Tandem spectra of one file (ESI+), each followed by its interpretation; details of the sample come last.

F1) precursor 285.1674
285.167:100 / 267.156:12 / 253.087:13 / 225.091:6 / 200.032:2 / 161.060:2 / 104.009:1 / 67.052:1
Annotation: No confident match or formula. Retention time: 1.6 min.

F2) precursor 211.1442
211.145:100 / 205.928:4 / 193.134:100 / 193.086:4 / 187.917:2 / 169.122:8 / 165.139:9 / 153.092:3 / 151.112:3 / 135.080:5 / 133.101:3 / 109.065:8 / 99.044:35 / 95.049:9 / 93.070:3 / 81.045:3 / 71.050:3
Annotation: C11H19N2O2+; most likely C11H18N2O2 as [M+H]+. No structure assigned. Estimated probability 0.98. Retention time: 1.8 min.
Peak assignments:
- 211.145: C11H19N2O2+ precursor
- 193.134: C11H17N2O+ (loss of H2O)
- 169.122: C10H17O2+ (loss of CH2N2)
- 165.139: C10H17N2+ (loss of CH2O2)
- 135.080: C9H11O+ (loss of C2H8N2O)
- 109.065: C7H9O+
- 99.044: C5H7O2+
- 95.049: C6H7O+
Candidates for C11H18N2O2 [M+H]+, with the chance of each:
- 8-(1H-imidazol-5-yl)octanoic acid, O=C(O)CCCCCCCc1cnc[nH]1: 0.49
- something else: 0.51

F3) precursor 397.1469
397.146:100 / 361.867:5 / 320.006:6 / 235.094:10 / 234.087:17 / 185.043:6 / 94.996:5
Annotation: C17H26NaO9+; most likely C17H26O9 as [M+Na]+. No structure assigned. Estimated probability 0.94. Retention time: 1.9 min.
Peak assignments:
- 397.146: C17H26NaO9+ precursor
- 235.094: C11H16NaO4+
- 234.087: C11H15NaO4+•
- 185.043: C6H10NaO5+

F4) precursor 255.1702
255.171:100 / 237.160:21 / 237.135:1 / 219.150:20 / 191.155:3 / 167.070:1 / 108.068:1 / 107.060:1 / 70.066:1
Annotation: C13H23N2O3+; most likely C13H22N2O3 as [M+H]+. No structure assigned. Estimated probability 0.72. Retention time: 2.1 min.
Peak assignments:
- 255.171: C13H23N2O3+ precursor
- 237.160: C13H21N2O2+ (loss of H2O)
- 219.150: C13H19N2O+ (loss of 2 H2O)
- 191.155: C12H19N2+ (loss of CH2O2 + H2O)
Candidates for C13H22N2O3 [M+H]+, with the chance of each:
- O=C(O)CCCCCCCCC(O)c1cnc[nH]1 (in silico): 0.11
- something else: 0.89

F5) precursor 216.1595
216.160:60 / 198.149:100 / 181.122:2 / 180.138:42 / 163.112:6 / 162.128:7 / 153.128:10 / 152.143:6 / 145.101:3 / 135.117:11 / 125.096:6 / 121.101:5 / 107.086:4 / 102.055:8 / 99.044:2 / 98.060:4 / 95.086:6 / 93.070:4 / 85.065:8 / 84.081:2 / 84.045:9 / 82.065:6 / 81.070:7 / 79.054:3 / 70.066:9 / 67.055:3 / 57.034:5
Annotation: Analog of swainsonine (OC1CN2CCCC(O)C2C1O); mass difference +42.0470, +C3H6. Ion C11H22NO3+, neutral C11H21NO3. The scaffold is a hypothesis. Retention time: 2.2 min.
Peak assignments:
- 216.160: C11H22NO3+ precursor
- 198.149: C11H20NO2+ (loss of H2O)
- 180.138: C11H18NO+ (loss of 2 H2O)
- 162.128: C11H16N+ (loss of 3 H2O)
- 152.143: C10H18N+ (loss of CH2O2 + H2O)
- 135.117: C10H15+ (loss of CH7NO3)
- 121.101: C9H13+ (loss of C2H9NO3)
- 93.070: C7H9+
- 84.081: C5H10N+
- 82.065: C5H8N+
- 81.070: C6H9+
- 79.054: C6H7+
- 70.066: C4H8N+
- 67.055: C5H7+

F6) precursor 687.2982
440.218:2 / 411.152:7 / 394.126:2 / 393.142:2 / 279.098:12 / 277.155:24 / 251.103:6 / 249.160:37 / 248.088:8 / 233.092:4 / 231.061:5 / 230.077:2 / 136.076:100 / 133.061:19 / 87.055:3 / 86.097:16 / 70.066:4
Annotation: C32H43N6O11+; most likely C32H42N6O11 as [M+H]+. No structure assigned. Estimated probability 1.00. Retention time: 2.3 min.
Peak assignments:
- 411.152: C17H23N4O8+
- 279.098: C13H15N2O5+
- 277.155: C15H21N2O3+
- 251.103: C12H15N2O4+
- 249.160: C14H21N2O2+
- 248.088: C8H14N3O6+
- 233.092: C12H13N2O3+
- 231.061: C8H11N2O6+
- 136.076: C8H10NO+
- 133.061: C4H9N2O3+
- 86.097: C5H12N+
- 70.066: C4H8N+
Candidates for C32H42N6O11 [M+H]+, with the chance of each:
- CC(C)CC(NC(=O)C(N)Cc1ccc(O)cc1)C(=O)NC(Cc1ccc(O)cc1)C(=O)NC(CC(=O)O)C(=O)NC(CC(N)=O)C(=O)O: 0.30
- CCC(C)C(NC(=O)C(N)Cc1ccc(O)cc1)C(=O)NC(Cc1ccc(O)cc1)C(=O)NC(CC(=O)O)C(=O)NC(CC(N)=O)C(=O)O (in silico): 0.05
- something else: 0.65

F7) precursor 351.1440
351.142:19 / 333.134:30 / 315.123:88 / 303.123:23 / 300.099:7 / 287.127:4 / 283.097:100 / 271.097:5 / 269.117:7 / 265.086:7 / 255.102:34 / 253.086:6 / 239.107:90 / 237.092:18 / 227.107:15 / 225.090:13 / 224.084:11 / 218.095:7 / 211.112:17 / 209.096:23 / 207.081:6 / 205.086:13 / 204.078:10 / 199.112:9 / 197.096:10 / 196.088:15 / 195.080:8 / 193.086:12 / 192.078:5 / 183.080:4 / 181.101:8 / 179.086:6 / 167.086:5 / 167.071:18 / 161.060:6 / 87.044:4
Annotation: Tentative composition C18H23O7+. This ion alone may not settle the call. Estimated probability 0.72. Retention time: 2.4 min.
Peak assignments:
- 351.142: C18H23O7+ precursor
- 333.134: C18H21O6+ (loss of H2O)
- 315.123: C18H19O5+ (loss of 2 H2O)
- 303.123: C17H19O5+ (loss of CH4O2)
- 287.127: C17H19O4+ (loss of CH2O2 + H2O)
- 283.097: C17H15O4+ (loss of CH8O3)
- 271.097: C16H15O4+ (loss of C2H8O3)
- 269.117: C17H17O3+ (loss of CH6O4)
- 265.086: C17H13O3+ (loss of CH10O4)
- 255.102: C16H15O3+ (loss of C2H8O4)
- 253.086: C16H13O3+ (loss of C2H10O4)
- 239.107: C16H15O2+
- 237.092: C16H13O2+
- 227.107: C15H15O2+
- 225.090: C15H13O2+
- 224.084: C15H12O2+•
- 211.112: C15H15O+
- 209.096: C15H13O+
- 207.081: C15H11O+
- 205.086: C12H13O3+
- 199.112: C14H15O+
- 197.096: C14H13O+
- 196.088: C14H12O+•
- 193.086: C11H13O3+
- 183.080: C13H11O+
- 181.101: C14H13+
- 179.086: C14H11+
- 167.086: C13H11+
- 167.071: C9H11O3+
- 161.060: C10H9O2+
- 87.044: C4H7O2+

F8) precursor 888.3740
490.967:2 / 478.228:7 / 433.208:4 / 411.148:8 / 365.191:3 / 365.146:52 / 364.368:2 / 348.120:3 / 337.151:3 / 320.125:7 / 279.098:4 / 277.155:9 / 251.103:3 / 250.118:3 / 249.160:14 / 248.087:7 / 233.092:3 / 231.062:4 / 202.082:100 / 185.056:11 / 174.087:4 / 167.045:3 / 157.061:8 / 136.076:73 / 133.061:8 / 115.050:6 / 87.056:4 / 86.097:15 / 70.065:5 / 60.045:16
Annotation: C39H54N9O15+; most likely C39H53N9O15 as [M+H]+. No structure assigned. Class: Peptidomimetics. Estimated probability 0.91. Retention time: 2.4 min.
Peak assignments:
- 277.155: C15H21N2O3+
- 249.160: C14H21N2O2+
- 248.087: C8H14N3O6+
- 202.082: C7H12N3O4+
- 185.056: C7H9N2O4+
- 157.061: C6H9N2O3+
- 136.076: C8H10NO+
- 133.061: C4H9N2O3+
- 115.050: C4H7N2O2+
- 86.097: C5H12N+
- 70.065: C4H8N+
- 60.045: C2H6NO+

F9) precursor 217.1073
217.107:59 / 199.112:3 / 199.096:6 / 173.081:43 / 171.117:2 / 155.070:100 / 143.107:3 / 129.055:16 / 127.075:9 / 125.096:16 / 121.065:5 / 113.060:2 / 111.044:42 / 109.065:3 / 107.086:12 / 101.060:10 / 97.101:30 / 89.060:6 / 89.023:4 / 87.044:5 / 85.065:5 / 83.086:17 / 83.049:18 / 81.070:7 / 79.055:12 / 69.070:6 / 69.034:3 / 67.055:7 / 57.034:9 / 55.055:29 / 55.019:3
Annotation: Tentative composition C10H17O5+. Estimated probability 0.79. Retention time: 2.5 min.
Peak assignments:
- 217.107: C10H17O5+ precursor
- 199.096: C10H15O4+ (loss of H2O)
- 173.081: C8H13O4+ (loss of C2H4O)
- 155.070: C8H11O3+ (loss of C2H6O2)
- 129.055: C6H9O3+ (loss of C4H8O2)
- 127.075: C7H11O2+ (loss of C3H6O3)
- 125.096: C8H13O+ (loss of C2H4O4)
- 121.065: C8H9O+ (loss of C2H8O4)
- 111.044: C6H7O2+
- 107.086: C8H11+
- 101.060: C5H9O2+
- 97.101: C7H13+
- 89.060: C4H9O2+
- 89.023: C3H5O3+
- 87.044: C4H7O2+
- 85.065: C5H9O+
- 83.086: C6H11+
- 83.049: C5H7O+
- 81.070: C6H9+
- 79.055: C6H7+
- 69.070: C5H9+
- 67.055: C5H7+
- 57.034: C3H5O+
- 55.055: C4H7+

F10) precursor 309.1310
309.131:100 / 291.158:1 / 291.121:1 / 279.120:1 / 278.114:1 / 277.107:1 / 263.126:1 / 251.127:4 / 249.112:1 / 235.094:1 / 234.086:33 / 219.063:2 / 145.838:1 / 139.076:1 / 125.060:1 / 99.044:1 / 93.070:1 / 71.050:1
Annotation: C14H22NaO6+; most likely C14H22O6 as [M+Na]+. No structure assigned. Estimated probability 0.95. Retention time: 2.5 min.
Peak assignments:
- 309.131: C14H22NaO6+ precursor
- 234.086: C11H15NaO4+•
- 219.063: C10H12NaO4+ (loss of C4H10O2)
Candidates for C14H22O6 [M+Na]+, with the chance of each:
- COc1cc(CCCO)cc(OC)c1OC(CO)CO: 0.48
- something else: 0.52

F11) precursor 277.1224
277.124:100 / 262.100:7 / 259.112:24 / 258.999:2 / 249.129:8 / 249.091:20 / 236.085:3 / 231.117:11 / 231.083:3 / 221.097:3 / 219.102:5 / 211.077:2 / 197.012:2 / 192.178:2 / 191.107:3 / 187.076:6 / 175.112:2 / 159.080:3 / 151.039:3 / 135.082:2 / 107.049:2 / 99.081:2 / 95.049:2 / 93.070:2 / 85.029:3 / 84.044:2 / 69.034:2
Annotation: The ion is C19H17O2+. Estimated probability 1.00. Retention time: 2.6 min.
Peak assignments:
- 277.124: C19H17O2+ precursor
- 262.100: C18H14O2+•
- 259.112: C19H15O+ (loss of H2O)
- 249.091: C17H13O2+ (loss of C2H4)
- 231.117: C18H15+ (loss of CH2O2)
- 221.097: C16H13O+ (loss of C3H4O)
- 187.076: C12H11O2+ (loss of C7H6)
- 159.080: C11H11O+
- 107.049: C7H7O+
- 95.049: C6H7O+
- 93.070: C7H9+
- 85.029: C4H5O2+
- 69.034: C4H5O+

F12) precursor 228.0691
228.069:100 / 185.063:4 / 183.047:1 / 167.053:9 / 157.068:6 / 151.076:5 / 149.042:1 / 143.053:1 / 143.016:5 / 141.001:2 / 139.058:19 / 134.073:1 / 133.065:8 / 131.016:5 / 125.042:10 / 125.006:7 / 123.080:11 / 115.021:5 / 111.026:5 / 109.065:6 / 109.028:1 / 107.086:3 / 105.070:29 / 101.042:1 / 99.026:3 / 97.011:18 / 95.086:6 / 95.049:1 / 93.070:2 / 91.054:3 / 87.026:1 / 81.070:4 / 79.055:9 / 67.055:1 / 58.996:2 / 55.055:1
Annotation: Tentative composition C10H14NO3S+. Estimated probability 0.76. Retention time: 2.6 min.
Peak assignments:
- 228.069: C10H14NO3S+ precursor
- 185.063: C9H13O2S+ (loss of HNCO)
- 167.053: C9H11OS+ (loss of CH3NO2)
- 157.068: C8H13OS+ (loss of C2HNO2)
- 151.076: C9H11O2+ (loss of CH3NOS)
- 143.053: C7H11OS+ (loss of C3H3NO2)
- 143.016: C6H7O2S+ (loss of C4H7NO)
- 141.001: C6H5O2S+ (loss of C4H9NO)
- 139.058: C8H11S+ (loss of C2H3NO3)
- 133.065: C9H9O+ (loss of CH5NO2S)
- 131.016: C5H7O2S+ (loss of C5H7NO)
- 125.042: C7H9S+
- 125.006: C6H5OS+
- 123.080: C8H11O+
- 115.021: C5H7OS+
- 111.026: C6H7S+
- 109.065: C7H9O+
- 109.028: C6H5O2+
- 107.086: C8H11+
- 105.070: C8H9+
- 99.026: C5H7S+
- 97.011: C5H5S+
- 95.086: C7H11+
- 95.049: C6H7O+
- 93.070: C7H9+
- 91.054: C7H7+
- 81.070: C6H9+
- 79.055: C6H7+
- 67.055: C5H7+
- 58.996: C2H3S+
- 55.055: C4H7+

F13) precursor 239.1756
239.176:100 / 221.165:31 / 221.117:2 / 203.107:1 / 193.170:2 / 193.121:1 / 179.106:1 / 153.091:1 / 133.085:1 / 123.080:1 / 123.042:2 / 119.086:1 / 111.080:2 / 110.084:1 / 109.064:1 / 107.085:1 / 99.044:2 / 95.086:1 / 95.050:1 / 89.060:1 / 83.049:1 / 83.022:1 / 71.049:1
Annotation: The ion is C13H23N2O2+. Estimated probability 0.99. Retention time: 2.6 min.
Peak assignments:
- 239.176: C13H23N2O2+ precursor
- 221.165: C13H21N2O+ (loss of H2O)
- 193.170: C12H21N2+ (loss of CH2O2)
- 153.091: C9H13O2+ (loss of C4H10N2)
- 111.080: C7H11O+
- 99.044: C5H7O2+

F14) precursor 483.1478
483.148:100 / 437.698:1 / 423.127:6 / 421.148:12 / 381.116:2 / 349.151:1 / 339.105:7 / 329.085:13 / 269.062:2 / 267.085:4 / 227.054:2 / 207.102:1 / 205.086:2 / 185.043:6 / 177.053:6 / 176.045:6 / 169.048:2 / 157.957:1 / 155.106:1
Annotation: C20H28NaO12+; most likely C20H28O12 as [M+Na]+. No structure assigned. Class: Saccharolipids. Estimated probability 0.94. Retention time: 2.6 min.
Peak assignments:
- 483.148: C20H28NaO12+ precursor
- 423.127: C18H24NaO10+ (loss of C2H4O2)
- 421.148: C19H26NaO9+ (loss of CH2O3)
- 381.116: C16H22NaO9+
- 349.151: C15H25O9+
- 339.105: C14H20NaO8+
- 329.085: C12H18NaO9+
- 267.085: C11H16NaO6+
- 227.054: C8H12NaO6+
- 207.102: C12H15O3+
- 205.086: C12H13O3+
- 185.043: C6H10NaO5+
- 177.053: C8H10NaO3+
- 176.045: C8H9NaO3+•
- 169.048: C6H10NaO4+
- 155.106: C9H15O2+
Candidates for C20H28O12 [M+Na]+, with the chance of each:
- COc1ccc(OC2OC(COC(=O)CC(C)(O)CC(=O)O)C(O)C(O)C2O)cc1OC: 0.18
- something else: 0.82

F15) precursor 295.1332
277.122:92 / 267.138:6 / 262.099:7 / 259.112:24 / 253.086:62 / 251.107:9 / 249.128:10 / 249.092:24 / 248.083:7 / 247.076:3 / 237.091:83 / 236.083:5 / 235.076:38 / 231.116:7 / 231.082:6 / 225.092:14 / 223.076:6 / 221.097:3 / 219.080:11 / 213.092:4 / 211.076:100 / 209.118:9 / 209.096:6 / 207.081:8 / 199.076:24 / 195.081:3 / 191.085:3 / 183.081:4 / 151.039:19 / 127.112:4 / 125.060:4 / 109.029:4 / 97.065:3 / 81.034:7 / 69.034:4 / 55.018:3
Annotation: The ion is C19H19O3+. Estimated probability 1.00. Retention time: 2.6 min.
Peak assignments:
- 277.122: C19H17O2+ (loss of H2O)
- 267.138: C18H19O2+ (loss of CO)
- 259.112: C19H15O+ (loss of 2 H2O)
- 253.086: C16H13O3+ (loss of C3H6)
- 251.107: C17H15O2+ (loss of C2H4O)
- 249.128: C18H17O+ (loss of CH2O2)
- 249.092: C17H13O2+ (loss of C2H6O)
- 237.091: C16H13O2+ (loss of C3H6O)
- 235.076: C16H11O2+ (loss of C3H8O)
- 225.092: C15H13O2+ (loss of C4H6O)
- 223.076: C15H11O2+ (loss of C4H8O)
- 219.080: C16H11O+ (loss of C3H8O2)
- 213.092: C14H13O2+ (loss of C5H6O)
- 211.076: C14H11O2+ (loss of C5H8O)
- 209.096: C15H13O+ (loss of C4H6O2)
- 207.081: C15H11O+ (loss of C4H8O2)
- 199.076: C13H11O2+ (loss of C6H8O)
- 151.039: C8H7O3+
- 125.060: C7H9O2+
- 109.029: C6H5O2+
- 81.034: C5H5O+
- 69.034: C4H5O+

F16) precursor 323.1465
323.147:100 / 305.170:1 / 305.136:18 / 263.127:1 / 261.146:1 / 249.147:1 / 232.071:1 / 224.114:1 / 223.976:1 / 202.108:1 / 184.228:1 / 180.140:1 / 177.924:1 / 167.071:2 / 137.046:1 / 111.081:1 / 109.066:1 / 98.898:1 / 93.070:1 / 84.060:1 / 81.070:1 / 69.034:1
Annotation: C15H24NaO6+; most likely C15H24O6 as [M+Na]+. No structure assigned. Estimated probability 0.93. Retention time: 2.6 min.
Peak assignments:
- 323.147: C15H24NaO6+ precursor
- 305.136: C15H22NaO5+ (loss of H2O)
- 261.146: C14H22NaO3+ (loss of CH2O3)
- 249.147: C13H22NaO3+ (loss of C2H2O3)
- 167.071: C9H11O3+
- 81.070: C6H9+

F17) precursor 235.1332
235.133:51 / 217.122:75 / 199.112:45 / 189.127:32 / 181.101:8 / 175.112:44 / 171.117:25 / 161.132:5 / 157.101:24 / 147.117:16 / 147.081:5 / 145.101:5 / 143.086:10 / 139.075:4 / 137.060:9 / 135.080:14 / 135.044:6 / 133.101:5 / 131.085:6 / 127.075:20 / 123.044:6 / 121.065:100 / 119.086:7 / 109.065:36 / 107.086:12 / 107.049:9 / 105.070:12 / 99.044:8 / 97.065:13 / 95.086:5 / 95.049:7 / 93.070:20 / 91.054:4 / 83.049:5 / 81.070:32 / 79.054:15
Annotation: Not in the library, but it fragments like Rupestonic acid (C=C(C(=O)O)C1CCC(C)C2CC(=O)C(C)=C2C1) offset by -14.0157 = -CH2. That gives C14H18O3 ([M+H]+). The formula is firmer than the structure. Retention time: 2.7 min.
Peak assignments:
- 235.133: C14H19O3+ precursor
- 217.122: C14H17O2+ (loss of H2O)
- 199.112: C14H15O+ (loss of 2 H2O)
- 189.127: C13H17O+ (loss of CH2O2)
- 181.101: C14H13+ (loss of 3 H2O)
- 175.112: C12H15O+ (loss of C2H4O2)
- 171.117: C13H15+ (loss of CH2O2 + H2O)
- 161.132: C12H17+ (loss of C2H2O3)
- 157.101: C12H13+ (loss of C2H6O3)
- 147.117: C11H15+ (loss of C3H4O3)
- 147.081: C10H11O+ (loss of C4H8O2)
- 145.101: C11H13+ (loss of C3H6O3)
- 143.086: C11H11+ (loss of C3H8O3)
- 139.075: C8H11O2+ (loss of C6H8O)
- 135.080: C9H11O+
- 133.101: C10H13+
- 131.085: C10H11+
- 123.044: C7H7O2+
- 121.065: C8H9O+
- 119.086: C9H11+
- 109.065: C7H9O+
- 107.086: C8H11+
- 107.049: C7H7O+
- 105.070: C8H9+
- 97.065: C6H9O+
- 95.086: C7H11+
- 95.049: C6H7O+
- 93.070: C7H9+
- 91.054: C7H7+
- 83.049: C5H7O+
- 81.070: C6H9+
- 79.054: C6H7+

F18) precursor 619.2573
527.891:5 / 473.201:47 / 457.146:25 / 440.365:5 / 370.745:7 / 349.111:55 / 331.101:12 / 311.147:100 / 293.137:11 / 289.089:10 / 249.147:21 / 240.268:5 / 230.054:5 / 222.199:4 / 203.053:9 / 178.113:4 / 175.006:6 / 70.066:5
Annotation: C26H44NaO15+; most likely C26H44O15 as [M+Na]+. No structure assigned. Class: Fatty Acyls. Estimated probability 0.96. Retention time: 2.7 min.
Peak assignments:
- 473.201: C20H34NaO11+
- 349.111: C12H22NaO10+
- 331.101: C12H20NaO9+
- 311.147: C14H24NaO6+
- 293.137: C14H22NaO5+
- 289.089: C10H18NaO8+
- 249.147: C13H22NaO3+
- 203.053: C6H12NaO6+

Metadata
Source: Homo sapiens
Acquired on: Q Exactive
Study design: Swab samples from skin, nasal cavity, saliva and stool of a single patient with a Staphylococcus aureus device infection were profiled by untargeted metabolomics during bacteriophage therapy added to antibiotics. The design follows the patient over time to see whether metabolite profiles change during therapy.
Clinical group: Staphylococcus aureus device infection
Treatment: bacteriophage therapy with antibiotics
Material: saliva swab
Extract: methanol-water (4:1)
Method: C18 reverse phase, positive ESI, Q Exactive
Dataset: Bacteriophage
MassIVE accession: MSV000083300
